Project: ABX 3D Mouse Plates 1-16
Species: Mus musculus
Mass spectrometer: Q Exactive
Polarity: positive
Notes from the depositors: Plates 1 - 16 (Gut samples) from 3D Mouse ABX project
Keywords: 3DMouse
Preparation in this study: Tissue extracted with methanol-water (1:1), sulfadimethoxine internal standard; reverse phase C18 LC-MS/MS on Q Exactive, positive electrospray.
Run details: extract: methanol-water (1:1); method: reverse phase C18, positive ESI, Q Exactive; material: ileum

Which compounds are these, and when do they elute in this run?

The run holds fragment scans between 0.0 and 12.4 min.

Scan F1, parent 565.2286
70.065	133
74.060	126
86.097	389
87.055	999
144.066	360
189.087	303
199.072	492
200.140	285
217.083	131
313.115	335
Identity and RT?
C21H37N6O10S+; most likely C21H36N6O10S as [M+H]+. No structure assigned. Elutes at 1.2 min.
Fragment ions: 313.115 = C12H17N4O6+; 200.140 = C9H18N3O2+; 189.087 = C7H13N2O4+; 144.066 = C6H10NO3+; 87.055 = C3H7N2O+; 86.097 = C5H12N+; 74.060 = C3H8NO+; 70.065 = C4H8N+

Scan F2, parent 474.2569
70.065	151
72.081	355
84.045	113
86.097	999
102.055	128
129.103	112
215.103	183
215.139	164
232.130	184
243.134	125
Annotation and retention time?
C20H36N5O8+; most likely C20H35N5O8 as [M+H]+. No structure assigned. Elutes at 1.2 min.
Fragment ions: 243.134 = C11H19N2O4+; 232.130 = C9H18N3O4+; 215.139 = C10H19N2O3+; 215.103 = C9H15N2O4+; 129.103 = C6H13N2O+; 102.055 = C4H8NO2+; 86.097 = C5H12N+; 84.045 = C4H6NO+; 72.081 = C4H10N+; 70.065 = C4H8N+
Chance of each structure for C20H35N5O8 [M+H]+: CC(C)CC(N)C(=O)NC(CCC(=O)O)C(=O)NC(CC(N)=O)C(=O)NC(C(=O)O)C(C)C (in silico), p=12%; something else, p=88%

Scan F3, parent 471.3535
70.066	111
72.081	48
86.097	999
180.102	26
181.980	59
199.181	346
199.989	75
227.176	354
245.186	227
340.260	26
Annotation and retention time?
The ion is C24H47N4O5+. Elutes at 3.8 min.
Fragment ions: 245.186 = C12H25N2O3+; 227.176 = C12H23N2O2+; 199.181 = C11H23N2O+; 86.097 = C5H12N+; 72.081 = C4H10N+; 70.066 = C4H8N+

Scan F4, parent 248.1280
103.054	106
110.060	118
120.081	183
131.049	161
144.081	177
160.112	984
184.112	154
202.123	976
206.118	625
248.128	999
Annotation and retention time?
C14H18NO3+; most likely C14H17NO3 as [M+H]+. No structure assigned. Elutes at 3.9 min.
Fragment ions: 248.128 = C14H18NO3+ precursor; 206.118 = C12H16NO2+ (loss of C2H2O); 202.123 = C13H16NO+ (loss of CH2O2); 184.112 = C13H14N+ (loss of CH2O2 + H2O); 160.112 = C11H14N+ (loss of C3H4O3); 144.081 = C10H10N+ (loss of C4H8O3); 131.049 = C9H7O+ (loss of C5H11NO2); 120.081 = C8H10N+ (loss of C6H8O3); 110.060 = C6H8NO+ (loss of C8H10O2); 103.054 = C8H7+ (loss of C6H11NO3)
Chance of each structure for C14H17NO3 [M+H]+: 2-(4-oxopent-2-en-2-ylamino)-3-phenylpropanoic acid, CC(=O)C=C(C)NC(Cc1ccccc1)C(=O)O, p=44%; something else, p=56%

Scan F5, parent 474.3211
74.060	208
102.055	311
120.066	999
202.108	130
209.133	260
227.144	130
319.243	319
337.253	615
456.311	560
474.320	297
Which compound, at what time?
The ion is C28H44NO5+. Elutes at 4.4 min.
Fragment ions: 474.320 = C28H44NO5+ precursor; 456.311 = C28H42NO4+ (loss of H2O); 337.253 = C24H33O+ (loss of C4H11NO4); 209.133 = C16H17+; 202.108 = C9H16NO4+; 120.066 = C4H10NO3+; 102.055 = C4H8NO2+; 74.060 = C3H8NO+

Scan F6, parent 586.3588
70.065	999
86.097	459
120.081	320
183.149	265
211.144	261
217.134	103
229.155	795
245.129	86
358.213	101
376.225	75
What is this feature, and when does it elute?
C31H48N5O6+; most likely C31H47N5O6 as [M+H]+. No structure assigned. Class: Polypeptides. Elutes at 3.8 min.
Fragment ions: 358.213 = C20H28N3O3+; 245.129 = C14H17N2O2+; 229.155 = C11H21N2O3+; 217.134 = C13H17N2O+; 211.144 = C11H19N2O2+; 183.149 = C10H19N2O+; 120.081 = C8H10N+; 86.097 = C5H12N+; 70.065 = C4H8N+

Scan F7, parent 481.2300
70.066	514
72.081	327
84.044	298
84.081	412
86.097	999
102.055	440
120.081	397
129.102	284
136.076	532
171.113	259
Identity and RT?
C22H33N4O8+; most likely C22H32N4O8 as [M+H]+. No structure assigned. Elutes at 1.9 min.
Fragment ions: 171.113 = C8H15N2O2+; 136.076 = C8H10NO+; 129.102 = C6H13N2O+; 120.081 = C8H10N+; 102.055 = C4H8NO2+; 86.097 = C5H12N+; 84.081 = C5H10N+; 84.044 = C4H6NO+; 72.081 = C4H10N+; 70.066 = C4H8N+
Chance of each structure for C22H32N4O8 [M+H]+: CC(C)CC(N)C(=O)NCC(=O)NC(CCC(=O)O)C(=O)NC(Cc1ccc(O)cc1)C(=O)O (in silico), p=12%; CCC(C)C(N)C(=O)NCC(=O)NC(CCC(=O)O)C(=O)NC(Cc1ccc(O)cc1)C(=O)O (in silico), p=4%; something else, p=84%

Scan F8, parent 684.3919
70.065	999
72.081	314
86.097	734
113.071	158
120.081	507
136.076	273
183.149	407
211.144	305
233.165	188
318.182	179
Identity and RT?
C31H54N7O10+; most likely C31H53N7O10 as [M+H]+. No structure assigned. Elutes at 3.0 min.
Fragment ions: 318.182 = C17H24N3O3+; 233.165 = C14H21N2O+; 211.144 = C11H19N2O2+; 183.149 = C10H19N2O+; 136.076 = C8H10NO+; 120.081 = C8H10N+; 113.071 = C5H9N2O+; 86.097 = C5H12N+; 72.081 = C4H10N+; 70.065 = C4H8N+

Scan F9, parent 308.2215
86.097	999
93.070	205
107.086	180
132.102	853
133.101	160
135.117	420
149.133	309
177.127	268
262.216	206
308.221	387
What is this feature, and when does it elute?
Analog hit: FA 10:2 amide of leucine | [M+H]+ | delta +26.0157 | +C2H2. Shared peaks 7, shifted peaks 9. Formula C18H29NO3, [M+H]+. Suggests C2H2 more (two carbons and a double bond). The link is tentative. Elutes at 4.1 min.
Fragment ions: 308.221 = C18H30NO3+ precursor; 262.216 = C17H28NO+ (loss of CH2O2); 177.127 = C12H17O+ (loss of C6H13NO2); 149.133 = C11H17+ (loss of C7H13NO3); 135.117 = C10H15+ (loss of C8H15NO3); 133.101 = C10H13+ (loss of C8H17NO3); 132.102 = C6H14NO2+ (loss of C12H16O); 107.086 = C8H11+; 93.070 = C7H9+; 86.097 = C5H12N+

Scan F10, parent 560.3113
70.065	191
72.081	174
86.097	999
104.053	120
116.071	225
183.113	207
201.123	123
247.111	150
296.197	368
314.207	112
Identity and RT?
C25H46N5O7S+; most likely C25H45N5O7S as [M+H]+. No structure assigned. Elutes at 2.9 min.
Fragment ions: 314.207 = C15H28N3O4+; 296.197 = C15H26N3O3+; 201.123 = C9H17N2O3+; 183.113 = C9H15N2O2+; 116.071 = C5H10NO2+; 104.053 = C4H10NS+; 86.097 = C5H12N+; 72.081 = C4H10N+; 70.065 = C4H8N+

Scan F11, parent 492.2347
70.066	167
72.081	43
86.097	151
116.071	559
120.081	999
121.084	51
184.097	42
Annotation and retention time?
The ion is C24H34N3O8+. Elutes at 3.8 min.
Fragment ions: 184.097 = C9H14NO3+; 120.081 = C8H10N+; 116.071 = C5H10NO2+; 86.097 = C5H12N+; 72.081 = C4H10N+; 70.066 = C4H8N+

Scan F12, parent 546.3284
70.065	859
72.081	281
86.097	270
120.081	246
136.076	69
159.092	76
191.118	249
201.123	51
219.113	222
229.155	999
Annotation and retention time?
C28H44N5O6+; most likely C28H43N5O6 as [M+H]+. No structure assigned. Class: Polypeptides. Elutes at 3.3 min.
Fragment ions: 229.155 = C11H21N2O3+; 219.113 = C12H15N2O2+; 201.123 = C9H17N2O3+; 191.118 = C11H15N2O+; 159.092 = C10H11N2+; 136.076 = C8H10NO+; 120.081 = C8H10N+; 86.097 = C5H12N+; 72.081 = C4H10N+; 70.065 = C4H8N+

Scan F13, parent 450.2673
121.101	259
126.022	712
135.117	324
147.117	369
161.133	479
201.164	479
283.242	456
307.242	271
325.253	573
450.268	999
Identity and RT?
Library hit: CC(CC(=O)NCCS(=O)(=O)O)C1CCC2C3C(O)CC4CC(O)CCC4(C)C3CCC12C; C25H43NO6S; [M+H-2H2O]+. Elutes at 4.0 min.
Fragment ions: 450.268 = C25H40NO4S+ precursor; 325.253 = C23H33O+ (loss of C2H7NO3S); 307.242 = C23H31+ (loss of C2H9NO4S); 283.242 = C21H31+ (loss of C4H9NO4S); 201.164 = C15H21+; 161.133 = C12H17+; 147.117 = C11H15+; 135.117 = C10H15+; 126.022 = C2H8NO3S+; 121.101 = C9H13+

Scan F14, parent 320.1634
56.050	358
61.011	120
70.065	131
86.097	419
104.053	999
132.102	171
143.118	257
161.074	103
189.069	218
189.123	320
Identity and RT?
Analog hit: met-val | CSCCC(N)C(=O)NC(C(=O)O)C(C)C | [M+H]+ | delta +71.0371 | +C3H5NO. (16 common, 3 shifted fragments) That gives C13H25N3O4S ([M+H]+). The scaffold is a hypothesis. Elutes at 2.3 min.
Fragment ions: 189.123 = C8H17N2O3+ (loss of C5H9NOS); 143.118 = C7H15N2O+ (loss of C6H11NO3S); 104.053 = C4H10NS+; 86.097 = C5H12N+; 70.065 = C4H8N+; 61.011 = C2H5S+; 56.050 = C3H6N+

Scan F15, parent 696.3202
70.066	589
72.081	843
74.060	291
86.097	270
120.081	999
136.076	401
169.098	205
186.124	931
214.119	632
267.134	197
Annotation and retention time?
C30H46N7O12+; most likely C30H45N7O12 as [M+H]+. No structure assigned. Elutes at 2.5 min.
Fragment ions: 267.134 = C13H19N2O4+; 214.119 = C9H16N3O3+; 186.124 = C8H16N3O2+; 169.098 = C8H13N2O2+; 136.076 = C8H10NO+; 120.081 = C8H10N+; 86.097 = C5H12N+; 74.060 = C3H8NO+; 72.081 = C4H10N+; 70.066 = C4H8N+
Chance of each structure for C30H45N7O12 [M+H]+: CC(C)C(NC(=O)C(N)CC(N)=O)C(=O)NC(C(=O)NC(CC(=O)O)C(=O)NC(Cc1ccccc1)C(=O)NC(C(=O)O)C(C)O)C(C)O (in silico), p=19%; something else, p=81%

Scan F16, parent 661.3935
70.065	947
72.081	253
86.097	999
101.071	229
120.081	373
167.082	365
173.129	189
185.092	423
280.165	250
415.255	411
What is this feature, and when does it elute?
C33H53N6O8+; most likely C33H52N6O8 as [M+H]+. No structure assigned. Class: Polypeptides. Elutes at 3.5 min.
Fragment ions: 415.255 = C19H35N4O6+; 280.165 = C14H22N3O3+; 185.092 = C8H13N2O3+; 173.129 = C8H17N2O2+; 167.082 = C8H11N2O2+; 120.081 = C8H10N+; 101.071 = C4H9N2O+; 86.097 = C5H12N+; 72.081 = C4H10N+; 70.065 = C4H8N+
Chance of each structure for C33H52N6O8 [M+H]+: CCC(C)C(NC(=O)C(CO)NC(=O)C1CCCN1C(=O)C(Cc1ccccc1)NC(=O)C(N)C(C)C)C(=O)NC(C(=O)O)C(C)C (in silico), p=16%; CC(C)CC(NC(=O)C(CO)NC(=O)C1CCCN1C(=O)C(Cc1ccccc1)NC(=O)C(N)C(C)C)C(=O)NC(C(=O)O)C(C)C (in silico), p=3%; something else, p=81%

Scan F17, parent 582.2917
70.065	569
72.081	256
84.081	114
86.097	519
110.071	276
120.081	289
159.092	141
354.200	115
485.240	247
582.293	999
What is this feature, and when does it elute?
C25H45N5NaO7S+; most likely C25H45N5O7S as [M+Na]+. No structure assigned. This ion alone may not settle the call. Elutes at 2.9 min.
Fragment ions: 582.293 = C25H45N5NaO7S+ precursor; 485.240 = C20H38N4NaO6S+ (loss of C5H7NO); 159.092 = C10H11N2+; 120.081 = C8H10N+; 110.071 = C5H8N3+; 86.097 = C5H12N+; 84.081 = C5H10N+; 72.081 = C4H10N+; 70.065 = C4H8N+

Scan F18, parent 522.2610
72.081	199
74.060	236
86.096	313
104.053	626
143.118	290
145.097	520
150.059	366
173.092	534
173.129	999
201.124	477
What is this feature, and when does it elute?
C21H40N5O8S+; most likely C21H39N5O8S as [M+H]+. No structure assigned. Elutes at 1.5 min.
Fragment ions: 201.124 = C9H17N2O3+; 173.129 = C8H17N2O2+; 173.092 = C7H13N2O3+; 150.059 = C5H12NO2S+; 145.097 = C6H13N2O2+; 143.118 = C7H15N2O+; 104.053 = C4H10NS+; 86.096 = C5H12N+; 74.060 = C3H8NO+; 72.081 = C4H10N+

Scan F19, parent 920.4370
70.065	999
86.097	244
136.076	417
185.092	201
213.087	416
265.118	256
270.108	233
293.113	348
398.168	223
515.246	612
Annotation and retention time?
C41H62N9O15+; most likely C41H61N9O15 as [M+H]+. No structure assigned. Class: Polypeptides. Elutes at 2.9 min.
Fragment ions: 293.113 = C14H17N2O5+; 270.108 = C11H16N3O5+; 265.118 = C13H17N2O4+; 213.087 = C9H13N2O4+; 185.092 = C8H13N2O3+; 136.076 = C8H10NO+; 86.097 = C5H12N+; 70.065 = C4H8N+

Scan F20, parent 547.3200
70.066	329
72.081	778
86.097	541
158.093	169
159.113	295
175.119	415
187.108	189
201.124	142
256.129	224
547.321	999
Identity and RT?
Ion formula probably C22H43N8O8+. This ion alone may not settle the call. Elutes at 2.1 min.
Fragment ions: 547.321 = C22H43N8O8+ precursor; 256.129 = C11H18N3O4+; 201.124 = C9H17N2O3+; 187.108 = C8H15N2O3+; 175.119 = C6H15N4O2+; 159.113 = C7H15N2O2+; 158.093 = C6H12N3O2+; 86.097 = C5H12N+; 72.081 = C4H10N+; 70.066 = C4H8N+
